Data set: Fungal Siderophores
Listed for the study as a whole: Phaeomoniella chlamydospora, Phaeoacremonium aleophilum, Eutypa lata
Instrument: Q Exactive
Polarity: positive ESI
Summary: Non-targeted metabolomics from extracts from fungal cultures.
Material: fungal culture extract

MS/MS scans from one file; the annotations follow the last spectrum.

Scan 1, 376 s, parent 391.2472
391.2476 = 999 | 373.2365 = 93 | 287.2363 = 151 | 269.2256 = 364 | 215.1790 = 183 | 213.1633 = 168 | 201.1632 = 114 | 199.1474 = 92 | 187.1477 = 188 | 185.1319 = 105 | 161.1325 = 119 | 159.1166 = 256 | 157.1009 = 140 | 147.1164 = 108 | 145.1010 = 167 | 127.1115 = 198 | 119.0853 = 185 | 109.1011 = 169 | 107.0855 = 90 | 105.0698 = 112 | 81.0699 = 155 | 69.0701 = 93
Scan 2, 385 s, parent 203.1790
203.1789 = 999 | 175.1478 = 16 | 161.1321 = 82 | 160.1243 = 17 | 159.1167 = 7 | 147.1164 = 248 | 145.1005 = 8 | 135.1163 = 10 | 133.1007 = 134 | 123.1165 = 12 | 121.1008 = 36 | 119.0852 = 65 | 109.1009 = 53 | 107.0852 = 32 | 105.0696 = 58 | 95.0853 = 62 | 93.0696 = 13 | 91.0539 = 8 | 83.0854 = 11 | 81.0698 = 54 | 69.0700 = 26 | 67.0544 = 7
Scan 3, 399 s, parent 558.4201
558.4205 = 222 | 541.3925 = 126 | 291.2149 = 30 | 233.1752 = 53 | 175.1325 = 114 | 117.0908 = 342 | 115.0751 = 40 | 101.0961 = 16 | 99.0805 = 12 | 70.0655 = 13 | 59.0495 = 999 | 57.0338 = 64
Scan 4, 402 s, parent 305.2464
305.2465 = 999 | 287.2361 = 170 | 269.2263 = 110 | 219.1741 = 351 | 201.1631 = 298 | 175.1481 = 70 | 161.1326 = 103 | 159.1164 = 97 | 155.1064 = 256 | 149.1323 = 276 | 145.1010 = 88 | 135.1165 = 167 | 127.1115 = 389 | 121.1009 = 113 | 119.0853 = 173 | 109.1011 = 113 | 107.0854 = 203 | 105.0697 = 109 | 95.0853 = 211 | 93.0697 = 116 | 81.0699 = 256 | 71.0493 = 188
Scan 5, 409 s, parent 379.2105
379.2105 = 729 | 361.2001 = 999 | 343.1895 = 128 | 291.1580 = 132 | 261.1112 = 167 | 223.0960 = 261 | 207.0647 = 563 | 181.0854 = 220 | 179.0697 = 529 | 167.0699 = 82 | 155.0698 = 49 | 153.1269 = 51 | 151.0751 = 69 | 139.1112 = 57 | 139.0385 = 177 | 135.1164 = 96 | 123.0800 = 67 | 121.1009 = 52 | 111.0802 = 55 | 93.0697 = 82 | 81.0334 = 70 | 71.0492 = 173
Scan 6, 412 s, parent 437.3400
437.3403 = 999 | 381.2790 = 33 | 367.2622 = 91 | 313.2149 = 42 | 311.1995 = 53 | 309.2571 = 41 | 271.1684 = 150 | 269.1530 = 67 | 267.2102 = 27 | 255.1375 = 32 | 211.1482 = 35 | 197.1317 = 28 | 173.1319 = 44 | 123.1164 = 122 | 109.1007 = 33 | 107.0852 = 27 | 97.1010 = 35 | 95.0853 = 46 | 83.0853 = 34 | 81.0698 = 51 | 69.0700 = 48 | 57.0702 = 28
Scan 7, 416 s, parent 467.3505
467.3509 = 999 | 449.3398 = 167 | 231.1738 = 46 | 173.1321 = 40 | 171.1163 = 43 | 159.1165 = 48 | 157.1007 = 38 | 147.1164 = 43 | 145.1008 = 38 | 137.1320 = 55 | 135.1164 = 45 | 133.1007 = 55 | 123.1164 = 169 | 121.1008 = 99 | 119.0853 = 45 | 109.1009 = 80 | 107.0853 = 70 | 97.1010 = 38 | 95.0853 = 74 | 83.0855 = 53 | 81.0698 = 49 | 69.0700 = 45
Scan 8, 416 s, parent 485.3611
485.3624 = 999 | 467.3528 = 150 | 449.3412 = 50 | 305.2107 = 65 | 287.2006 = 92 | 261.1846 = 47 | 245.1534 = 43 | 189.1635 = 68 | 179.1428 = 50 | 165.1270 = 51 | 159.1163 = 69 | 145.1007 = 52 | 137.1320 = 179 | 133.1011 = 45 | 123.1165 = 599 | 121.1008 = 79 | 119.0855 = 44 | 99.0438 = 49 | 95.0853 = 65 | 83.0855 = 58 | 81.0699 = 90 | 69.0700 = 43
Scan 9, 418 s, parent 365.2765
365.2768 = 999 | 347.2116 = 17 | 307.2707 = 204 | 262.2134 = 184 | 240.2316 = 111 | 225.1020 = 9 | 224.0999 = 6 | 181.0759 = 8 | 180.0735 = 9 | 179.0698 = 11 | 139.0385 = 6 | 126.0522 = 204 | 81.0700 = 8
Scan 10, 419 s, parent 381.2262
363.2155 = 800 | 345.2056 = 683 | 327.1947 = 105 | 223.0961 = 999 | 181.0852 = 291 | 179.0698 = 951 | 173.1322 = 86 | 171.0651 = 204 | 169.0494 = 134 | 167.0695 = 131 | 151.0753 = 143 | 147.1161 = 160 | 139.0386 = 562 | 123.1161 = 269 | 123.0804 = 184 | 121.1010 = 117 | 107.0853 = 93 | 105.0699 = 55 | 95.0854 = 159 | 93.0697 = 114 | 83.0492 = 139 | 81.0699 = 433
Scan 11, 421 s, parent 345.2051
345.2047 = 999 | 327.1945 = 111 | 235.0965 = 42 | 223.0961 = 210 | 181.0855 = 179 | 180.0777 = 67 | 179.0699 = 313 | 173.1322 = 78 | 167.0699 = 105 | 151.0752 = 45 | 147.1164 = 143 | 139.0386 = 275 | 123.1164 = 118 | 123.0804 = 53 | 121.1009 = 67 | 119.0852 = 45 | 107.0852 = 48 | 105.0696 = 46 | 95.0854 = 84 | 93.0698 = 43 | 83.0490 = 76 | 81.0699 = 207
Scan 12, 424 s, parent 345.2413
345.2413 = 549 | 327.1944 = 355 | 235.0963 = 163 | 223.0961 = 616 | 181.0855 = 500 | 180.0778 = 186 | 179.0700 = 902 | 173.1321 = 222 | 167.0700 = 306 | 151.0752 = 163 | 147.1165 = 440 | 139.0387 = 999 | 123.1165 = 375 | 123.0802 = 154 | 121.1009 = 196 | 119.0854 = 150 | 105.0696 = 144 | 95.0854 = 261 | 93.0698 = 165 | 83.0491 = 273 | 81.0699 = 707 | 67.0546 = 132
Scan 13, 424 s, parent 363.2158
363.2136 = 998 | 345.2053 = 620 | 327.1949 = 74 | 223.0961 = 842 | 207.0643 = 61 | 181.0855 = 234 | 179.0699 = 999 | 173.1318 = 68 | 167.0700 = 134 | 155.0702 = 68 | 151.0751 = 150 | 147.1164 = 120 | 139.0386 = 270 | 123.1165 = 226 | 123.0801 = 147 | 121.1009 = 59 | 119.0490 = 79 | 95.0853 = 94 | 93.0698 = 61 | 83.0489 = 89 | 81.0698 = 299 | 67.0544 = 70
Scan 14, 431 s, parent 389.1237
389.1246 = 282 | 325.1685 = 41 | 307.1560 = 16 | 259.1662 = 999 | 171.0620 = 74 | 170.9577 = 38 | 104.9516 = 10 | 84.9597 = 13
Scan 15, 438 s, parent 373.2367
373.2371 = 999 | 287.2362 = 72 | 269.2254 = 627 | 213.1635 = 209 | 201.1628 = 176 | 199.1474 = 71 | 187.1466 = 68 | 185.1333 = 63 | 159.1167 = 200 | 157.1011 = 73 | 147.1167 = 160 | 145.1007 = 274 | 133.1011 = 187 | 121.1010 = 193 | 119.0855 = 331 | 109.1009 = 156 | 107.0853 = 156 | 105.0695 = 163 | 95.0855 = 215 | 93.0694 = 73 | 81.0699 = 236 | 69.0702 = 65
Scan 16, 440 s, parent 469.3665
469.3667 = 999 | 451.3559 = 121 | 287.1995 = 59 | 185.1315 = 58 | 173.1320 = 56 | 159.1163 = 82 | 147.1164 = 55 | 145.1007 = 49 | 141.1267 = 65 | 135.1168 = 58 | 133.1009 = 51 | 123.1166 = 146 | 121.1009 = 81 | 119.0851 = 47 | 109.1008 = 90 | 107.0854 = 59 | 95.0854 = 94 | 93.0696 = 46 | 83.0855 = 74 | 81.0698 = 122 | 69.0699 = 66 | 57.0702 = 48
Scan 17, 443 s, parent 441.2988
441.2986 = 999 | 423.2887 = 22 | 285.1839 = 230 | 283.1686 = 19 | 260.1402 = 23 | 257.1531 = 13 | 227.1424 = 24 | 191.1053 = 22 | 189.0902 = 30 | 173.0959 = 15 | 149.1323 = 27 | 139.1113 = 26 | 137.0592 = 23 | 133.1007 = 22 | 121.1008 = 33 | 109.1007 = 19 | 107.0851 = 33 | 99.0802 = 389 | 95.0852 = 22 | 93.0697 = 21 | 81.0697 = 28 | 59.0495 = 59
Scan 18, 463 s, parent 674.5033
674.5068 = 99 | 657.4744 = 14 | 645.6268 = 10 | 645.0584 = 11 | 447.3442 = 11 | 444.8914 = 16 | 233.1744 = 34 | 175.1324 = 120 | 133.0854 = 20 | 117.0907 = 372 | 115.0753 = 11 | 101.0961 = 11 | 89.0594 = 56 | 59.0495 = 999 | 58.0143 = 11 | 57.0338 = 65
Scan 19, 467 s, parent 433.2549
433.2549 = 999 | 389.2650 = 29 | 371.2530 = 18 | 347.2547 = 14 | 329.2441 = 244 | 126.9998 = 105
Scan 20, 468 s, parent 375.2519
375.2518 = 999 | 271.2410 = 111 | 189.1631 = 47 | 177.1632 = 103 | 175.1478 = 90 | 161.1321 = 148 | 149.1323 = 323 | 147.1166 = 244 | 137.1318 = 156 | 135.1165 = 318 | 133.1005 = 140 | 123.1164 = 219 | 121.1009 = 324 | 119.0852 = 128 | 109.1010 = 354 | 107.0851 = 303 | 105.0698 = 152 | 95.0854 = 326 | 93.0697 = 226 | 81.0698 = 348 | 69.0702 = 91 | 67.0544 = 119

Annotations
1 (391.2472): Composition C23H35O5+; not identified further. (p = 0.98).
Fragment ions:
69.0701 = C5H9+
81.0699 = C6H9+
105.0698 = C8H9+
107.0855 = C8H11+
109.1011 = C8H13+
119.0853 = C9H11+
127.1115 = C8H15O+
145.1010 = C11H13+
147.1164 = C11H15+
157.1009 = C12H13+
159.1166 = C12H15+
161.1325 = C12H17+
185.1319 = C14H17+
187.1477 = C14H19+
199.1474 = C15H19+
201.1632 = C15H21+
213.1633 = C16H21+
215.1790 = C16H23+
269.2256 = C20H29+
287.2363 = C20H31O+
373.2365 = C23H33O4+ loss of H2O
391.2476 = C23H35O5+ precursor
2 (203.1790): Composition C15H23+; not identified further.
Fragment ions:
69.0700 = C5H9+
81.0698 = C6H9+
83.0854 = C6H11+
93.0696 = C7H9+
95.0853 = C7H11+
105.0696 = C8H9+ loss of C7H14
107.0852 = C8H11+ loss of C7H12
109.1009 = C8H13+ loss of C7H10
119.0852 = C9H11+ loss of C6H12
121.1008 = C9H13+ loss of C6H10
123.1165 = C9H15+ loss of C6H8
133.1007 = C10H13+ loss of C5H10
135.1163 = C10H15+ loss of C5H8
147.1164 = C11H15+ loss of C4H8
161.1321 = C12H17+ loss of C3H6
175.1478 = C13H19+ loss of C2H4
203.1789 = C15H23+ precursor
3 (558.4201): [M+NH4]+ of C27H56O10: PPG (9), CC(O)COC(C)COC(C)COC(C)COC(C)COC(C)COC(C)COC(C)COC(C)CO. Class: Organooxygen compounds.
Fragment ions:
57.0338 = C3H5O+
59.0495 = C3H7O+
117.0908 = C6H13O2+
175.1325 = C9H19O3+
541.3925 = C27H57O10+ loss of NH3
558.4205 = C27H60NO10+ precursor
Structure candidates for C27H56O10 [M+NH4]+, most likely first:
97% PPG (9), CC(O)COC(C)COC(C)COC(C)COC(C)COC(C)COC(C)COC(C)COC(C)CO
3% something else
4 (305.2464): Composition C20H33O2+; not identified further.
Fragment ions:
71.0493 = C4H7O+
81.0699 = C6H9+
93.0697 = C7H9+
95.0853 = C7H11+
105.0697 = C8H9+
107.0854 = C8H11+
109.1011 = C8H13+
119.0853 = C9H11+
121.1009 = C9H13+
127.1115 = C8H15O+
135.1165 = C10H15+
145.1010 = C11H13+
149.1323 = C11H17+
155.1064 = C9H15O2+
159.1164 = C12H15+
161.1326 = C12H17+
175.1481 = C13H19+
201.1631 = C15H21+
219.1741 = C15H23O+ loss of C5H10O
269.2263 = C20H29+ loss of 2 H2O
287.2361 = C20H31O+ loss of H2O
305.2465 = C20H33O2+ precursor
5 (379.2105): Composition C21H31O6+; not identified further. (p = 1.00).
Fragment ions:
71.0492 = C4H7O+
81.0334 = C5H5O+
93.0697 = C7H9+
111.0802 = C7H11O+
121.1009 = C9H13+
123.0800 = C8H11O+
135.1164 = C10H15+
139.0385 = C7H7O3+
139.1112 = C9H15O+
151.0751 = C9H11O2+
153.1269 = C10H17O+
155.0698 = C8H11O3+
167.0699 = C9H11O3+
179.0697 = C10H11O3+
181.0854 = C10H13O3+
207.0647 = C11H11O4+
223.0960 = C12H15O4+
261.1112 = C15H17O4+
291.1580 = C17H23O4+ loss of C4H8O2
343.1895 = C21H27O4+ loss of 2 H2O
361.2001 = C21H29O5+ loss of H2O
379.2105 = C21H31O6+ precursor
6 (437.3400): Composition C30H45O2+; not identified further. (p = 0.99).
Fragment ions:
57.0702 = C4H9+
69.0700 = C5H9+
81.0698 = C6H9+
83.0853 = C6H11+
95.0853 = C7H11+
97.1010 = C7H13+
107.0852 = C8H11+
109.1007 = C8H13+
123.1164 = C9H15+
173.1319 = C13H17+
197.1317 = C15H17+
211.1482 = C16H19+
255.1375 = C17H19O2+
267.2102 = C20H27+
269.1530 = C18H21O2+
271.1684 = C18H23O2+
309.2571 = C23H33+
311.1995 = C21H27O2+
313.2149 = C21H29O2+
367.2622 = C25H35O2+ loss of C5H10
381.2790 = C26H37O2+ loss of C4H8
437.3403 = C30H45O2+ precursor
7 (467.3505): Level 3: related to the [M+H-H2O]+ ion of enoxolone, CC1(C(=O)O)CCC2(C)CCC3(C)C(=CC(=O)C4C5(C)CCC(O)C(C)(C)C5CCC43C)C2C1, with +CH2 (+14.0157 Da). That gives C31H47O3+. Treat the relationship as a lead only. Possibly an in-source product of 8.
Fragment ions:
69.0700 = C5H9+
81.0698 = C6H9+
83.0855 = C6H11+
95.0853 = C7H11+
97.1010 = C7H13+
107.0853 = C8H11+
109.1009 = C8H13+
119.0853 = C9H11+
121.1008 = C9H13+
123.1164 = C9H15+
133.1007 = C10H13+
135.1164 = C10H15+
137.1320 = C10H17+
145.1008 = C11H13+
147.1164 = C11H15+
157.1007 = C12H13+
159.1165 = C12H15+
171.1163 = C13H15+
173.1321 = C13H17+
231.1738 = C16H23O+
449.3398 = C31H45O2+ loss of H2O
467.3509 = C31H47O3+ precursor
8 (485.3611): Composition C31H49O4+; not identified further. (p = 1.00).
Fragment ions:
69.0700 = C5H9+
81.0699 = C6H9+
83.0855 = C6H11+
95.0853 = C7H11+
99.0438 = C5H7O2+
119.0855 = C9H11+
121.1008 = C9H13+
123.1165 = C9H15+
133.1011 = C10H13+
137.1320 = C10H17+
145.1007 = C11H13+
159.1163 = C12H15+
165.1270 = C11H17O+
179.1428 = C12H19O+
189.1635 = C14H21+
245.1534 = C16H21O2+
261.1846 = C17H25O2+
287.2006 = C19H27O2+
305.2107 = C19H29O3+
449.3412 = C31H45O2+ loss of 2 H2O
485.3624 = C31H49O4+ precursor
9 (365.2765): [M+Na]+ of C19H38N2O3: Lauramidopropyl betaine, CCCCCCCCCCCC(=O)NCCC[N+](C)(C)CC(=O)[O-], or an isomer much like it. Class: Carboxylic acids and derivatives.
Fragment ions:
126.0522 = C4H9NNaO2+
240.2316 = C15H30NO+
262.2134 = C15H29NNaO+
307.2707 = C17H36N2NaO+ loss of C2H2O2
365.2768 = C19H38N2NaO3+ precursor
Structure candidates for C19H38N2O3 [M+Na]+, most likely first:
94% Lauramidopropyl betaine, CCCCCCCCCCCC(=O)NCCC[N+](C)(C)CC(=O)[O-]
6% something else
10 (381.2262): Composition C21H33O6+; not identified further.
Fragment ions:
81.0699 = C6H9+
83.0492 = C5H7O+
93.0697 = C7H9+
95.0854 = C7H11+
105.0699 = C8H9+
107.0853 = C8H11+
121.1010 = C9H13+
123.0804 = C8H11O+
123.1161 = C9H15+
139.0386 = C7H7O3+
147.1161 = C11H15+
151.0753 = C9H11O2+
167.0695 = C9H11O3+
169.0494 = C8H9O4+
171.0651 = C8H11O4+
173.1322 = C13H17+
179.0698 = C10H11O3+
181.0852 = C10H13O3+
223.0961 = C12H15O4+
327.1947 = C21H27O3+ loss of 3 H2O
345.2056 = C21H29O4+ loss of 2 H2O
363.2155 = C21H31O5+ loss of H2O
11 (345.2051): Composition C21H29O4+; not identified further. (p = 0.99).
Fragment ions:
81.0699 = C6H9+
83.0490 = C5H7O+
93.0698 = C7H9+
95.0854 = C7H11+
105.0696 = C8H9+
107.0852 = C8H11+
119.0852 = C9H11+
121.1009 = C9H13+
123.0804 = C8H11O+
123.1164 = C9H15+
139.0386 = C7H7O3+
147.1164 = C11H15+
151.0752 = C9H11O2+
167.0699 = C9H11O3+
173.1322 = C13H17+
179.0699 = C10H11O3+
180.0777 = C10H12O3+•
181.0855 = C10H13O3+
223.0961 = C12H15O4+
235.0965 = C13H15O4+
327.1945 = C21H27O3+ loss of H2O
345.2047 = C21H29O4+ precursor
12 (345.2413): Composition C22H33O3+; not identified further. (p = 1.00).
Fragment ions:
67.0546 = C5H7+
81.0699 = C6H9+
83.0491 = C5H7O+
93.0698 = C7H9+
95.0854 = C7H11+
105.0696 = C8H9+
119.0854 = C9H11+
121.1009 = C9H13+
123.0802 = C8H11O+
123.1165 = C9H15+
139.0387 = C7H7O3+
147.1165 = C11H15+
151.0752 = C9H11O2+
167.0700 = C9H11O3+
173.1321 = C13H17+
179.0700 = C10H11O3+
180.0778 = C10H12O3+•
181.0855 = C10H13O3+
345.2413 = C22H33O3+ precursor
Structure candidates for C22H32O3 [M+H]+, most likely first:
17% Metenolone acetate, CC(=O)OC1CCC2C3CCC4CC(=O)C=C(C)C4(C)C3CCC12C
83% something else
13 (363.2158): Composition C21H31O5+; not identified further. (p = 0.99).
Fragment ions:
67.0544 = C5H7+
81.0698 = C6H9+
83.0489 = C5H7O+
93.0698 = C7H9+
95.0853 = C7H11+
119.0490 = C8H7O+
121.1009 = C9H13+
123.0801 = C8H11O+
123.1165 = C9H15+
139.0386 = C7H7O3+
147.1164 = C11H15+
151.0751 = C9H11O2+
155.0702 = C8H11O3+
167.0700 = C9H11O3+
173.1318 = C13H17+
179.0699 = C10H11O3+
181.0855 = C10H13O3+
207.0643 = C11H11O4+
223.0961 = C12H15O4+
327.1949 = C21H27O3+ loss of 2 H2O
345.2053 = C21H29O4+ loss of H2O
363.2136 = C21H31O5+ precursor
14 (389.1237): Unknown.
15 (373.2367): Composition C23H33O4+; not identified further.
Fragment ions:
69.0702 = C5H9+
81.0699 = C6H9+
93.0694 = C7H9+
95.0855 = C7H11+
105.0695 = C8H9+
107.0853 = C8H11+
109.1009 = C8H13+
119.0855 = C9H11+
121.1010 = C9H13+
133.1011 = C10H13+
145.1007 = C11H13+
147.1167 = C11H15+
157.1011 = C12H13+
159.1167 = C12H15+
199.1474 = C15H19+
201.1628 = C15H21+
213.1635 = C16H21+
269.2254 = C20H29+
287.2362 = C20H31O+ loss of C3H2O3
373.2371 = C23H33O4+ precursor
16 (469.3665): Composition C31H49O3+; not identified further. (p = 1.00).
Fragment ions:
57.0702 = C4H9+
69.0699 = C5H9+
81.0698 = C6H9+
83.0855 = C6H11+
93.0696 = C7H9+
95.0854 = C7H11+
107.0854 = C8H11+
109.1008 = C8H13+
119.0851 = C9H11+
121.1009 = C9H13+
123.1166 = C9H15+
133.1009 = C10H13+
135.1168 = C10H15+
141.1267 = C9H17O+
145.1007 = C11H13+
147.1164 = C11H15+
159.1163 = C12H15+
173.1320 = C13H17+
185.1315 = C14H17+
287.1995 = C19H27O2+
451.3559 = C31H47O2+ loss of H2O
469.3667 = C31H49O3+ precursor
17 (441.2988): Composition C28H41O4+; not identified further. (p = 1.00).
Fragment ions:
59.0495 = C3H7O+
81.0697 = C6H9+
93.0697 = C7H9+
95.0852 = C7H11+
99.0802 = C6H11O+
107.0851 = C8H11+
109.1007 = C8H13+
121.1008 = C9H13+
133.1007 = C10H13+
137.0592 = C8H9O2+
139.1113 = C9H15O+
149.1323 = C11H17+
189.0902 = C12H13O2+
191.1053 = C12H15O2+
227.1424 = C16H19O+
283.1686 = C19H23O2+
285.1839 = C19H25O2+
423.2887 = C28H39O3+ loss of H2O
441.2986 = C28H41O4+ precursor
18 (674.5033): [M+NH4]+ of C33H68O12: PPG (11), CC(O)COC(C)COC(C)COC(C)COC(C)COC(C)COC(C)COC(C)COC(C)COC(C)COC(C)CO. Class: Organooxygen compounds. (p = 0.94).
Fragment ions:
57.0338 = C3H5O+
59.0495 = C3H7O+
89.0594 = C4H9O2+ (piece *COC(C)CO)
117.0907 = C6H13O2+
175.1324 = C9H19O3+
674.5068 = C33H72NO12+ precursor
Structure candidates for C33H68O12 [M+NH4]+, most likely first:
94% PPG (11), CC(O)COC(C)COC(C)COC(C)COC(C)COC(C)COC(C)COC(C)COC(C)COC(C)COC(C)CO
6% something else
19 (433.2549): Likely formula C23H38O6 ([M+Na]+, ion C23H38NaO6+). (p = 0.98).
Fragment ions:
126.9998 = C3H4NaO4+
329.2441 = C20H34NaO2+
347.2547 = C20H36NaO3+ loss of C3H2O3
389.2650 = C22H38NaO4+ loss of CO2
433.2549 = C23H38NaO6+ precursor
20 (375.2519): Composition C23H35O4+; not identified further. (p = 0.98).
Fragment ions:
67.0544 = C5H7+
69.0702 = C5H9+
81.0698 = C6H9+
93.0697 = C7H9+
95.0854 = C7H11+
105.0698 = C8H9+
107.0851 = C8H11+
109.1010 = C8H13+
119.0852 = C9H11+
121.1009 = C9H13+
123.1164 = C9H15+
133.1005 = C10H13+
135.1165 = C10H15+
137.1318 = C10H17+
147.1166 = C11H15+
149.1323 = C11H17+
161.1321 = C12H17+
175.1478 = C13H19+
177.1632 = C13H21+
189.1631 = C14H21+
271.2410 = C20H31+
375.2518 = C23H35O4+ precursor
